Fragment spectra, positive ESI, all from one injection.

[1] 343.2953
240.230 100 C15H30NO+
241.235 43
95.078 11
119.906 11
260.104 10
165.160 10
109.105 10
258.220 10 C18H28N+ (loss of CH11NO3)
54.941 10
306.242 9
324.222 8
186.923 8
189.820 8
270.105 8
Annotation: The ion is C19H39N2O3+. (p = 0.99). tR 5.4 min.

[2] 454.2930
313.273 100 C19H37O3+
314.274 22
387.158 18
239.228 13
98.982 13
282.281 13
313.323 12
339.297 12
136.931 12
393.169 12
359.177 11
302.144 11
315.296 11
200.052 11
Annotation: lysophosphatidylethanolamine; LPE 16:0; C21H44NO7P; [M+H]+. tR 6.7 min.

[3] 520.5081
264.266 100 C18H34N+
252.267 25 C17H34N+
518.469 18
107.965 16
282.275 14
257.052 13
259.906 12
219.133 12
282.819 11
283.294 11
95.076 11
267.137 11
275.123 11
504.481 11
Annotation: Lipid: Cer 18:1;O2/16:0 (C34H67NO3, [M+H-H2O]+). Double-bond positions are not determined. tR 12.5 min.

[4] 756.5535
184.072 100
146.975 28
756.556 22 precursor
203.129 21 C10H19O4+
185.075 19
754.547 15
573.485 15 C37H65O4+
145.089 14
283.261 13 C18H35O2+
543.488 13
666.481 13 C38H69NO6P+ (loss of C4H10O2)
699.480 12
725.561 12
45.948 12
Annotation: PC 34:3, C42H78NO8P, [M+H]+; phosphatidylcholine by its class-specific fragments. Only the total of carbons and double bonds is known. tR 10.2 min.

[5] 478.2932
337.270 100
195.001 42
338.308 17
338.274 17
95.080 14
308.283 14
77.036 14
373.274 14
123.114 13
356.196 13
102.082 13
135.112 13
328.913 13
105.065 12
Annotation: Fragments are those of a lysophosphatidylethanolamine. Mass fits LPE 18:2, C23H44NO7P, as [M+H]+. The chain is known only by its carbons and double bonds. tR 6.4 min.

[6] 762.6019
184.071 100
577.521 31
185.075 13
339.286 12 C21H39O3+
762.604 10 precursor
311.262 9
239.238 8 C16H31O+
590.535 7
311.191 6
340.295 6
186.074 5
342.326 5
124.994 5
297.025 5
Annotation: [M+H]+ of PC 34:0, C42H84NO8P (rule-based lipid annotation). tR 8.4 min.

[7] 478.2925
337.275 100 C21H37O3+
338.278 57 C17H41NO3P+
306.280 38 C20H36NO+
105.068 33 C8H9+
81.065 33
95.087 29
123.110 26
335.225 24
194.999 21
98.980 19
94.056 18
263.233 18
109.098 18
281.050 18
Annotation: Fragments are those of a lysophosphatidylethanolamine. Mass fits LPE 18:2, C23H44NO7P, as [M+H]+. Double-bond position and branching are not determined. tR 6.4 min.

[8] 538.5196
264.268 100 C18H34N+
265.270 41
282.279 36 C18H36NO+
252.267 17 C17H34N+
256.265 7
176.062 5
520.505 5 C34H66NO2+ (loss of H2O)
96.073 5
241.043 5
236.239 5
255.948 5
95.080 5
337.372 5
115.156 4
Annotation: Head-group and chain ions give ceramide: Cer 18:1;O2/16:0, C34H67NO3, [M+H]+. tR 12.5 min.

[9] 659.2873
659.284 100 precursor
583.234 18
235.105 15
140.062 15 C6H7FN3+
379.282 13
144.068 13
146.094 12
450.701 12
338.050 12
522.453 12
657.622 12
312.107 12
637.531 12
514.081 11
Annotation: Ion C32H36FN10O5+; neutral C32H35FN10O5, RDBE 20; structure open. tR 8.7 min.

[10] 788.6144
184.071 100
788.624 15
143.982 11
605.547 10 C39H73O4+
49.910 9
327.844 9
545.330 8
195.010 8
140.071 8 C7H10NO2+
119.050 8 C8H7O+
186.076 8
371.154 7
525.315 7
504.361 7
Annotation: phosphatidylcholine; PC 36:1; C44H86NO8P; [M+H]+. tR 7.0 min.

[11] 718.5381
577.520 100 C37H69O4+
578.518 64
575.502 20 C37H67O4+
184.075 18
419.185 17
239.237 13 C16H31O+
97.094 13
95.082 12
282.278 11 C18H36NO+
265.249 9
579.532 8 C37H71O4+
577.604 8
84.084 7
93.064 7
Annotation: The ion is C39H77NO8P+. (p = 1.00). tR 7.6 min.

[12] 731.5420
377.266 100
378.269 23
184.070 14
591.537 8 C38H71O4+
Annotation: The ion is C42H76NaO8+. (p = 0.94). tR 8.0 min.

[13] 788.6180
184.071 100
184.095 17 C9H14NO3+
302.147 14
96.980 13
185.073 13
152.067 13
477.254 12
115.073 11
606.537 11
366.181 11 C19H29NO4P+
658.030 11
475.262 11
437.206 10
218.108 10
Annotation: [M+H]+ of PC 36:1, C44H86NO8P (rule-based lipid annotation). tR 7.0 min.

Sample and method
Organism listed for the study: Homo sapiens
Instrument: maXis
Preparation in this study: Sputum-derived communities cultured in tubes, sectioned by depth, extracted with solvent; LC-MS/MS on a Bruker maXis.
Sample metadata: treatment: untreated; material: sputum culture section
Project: 3D WinCF Tubes
Accession: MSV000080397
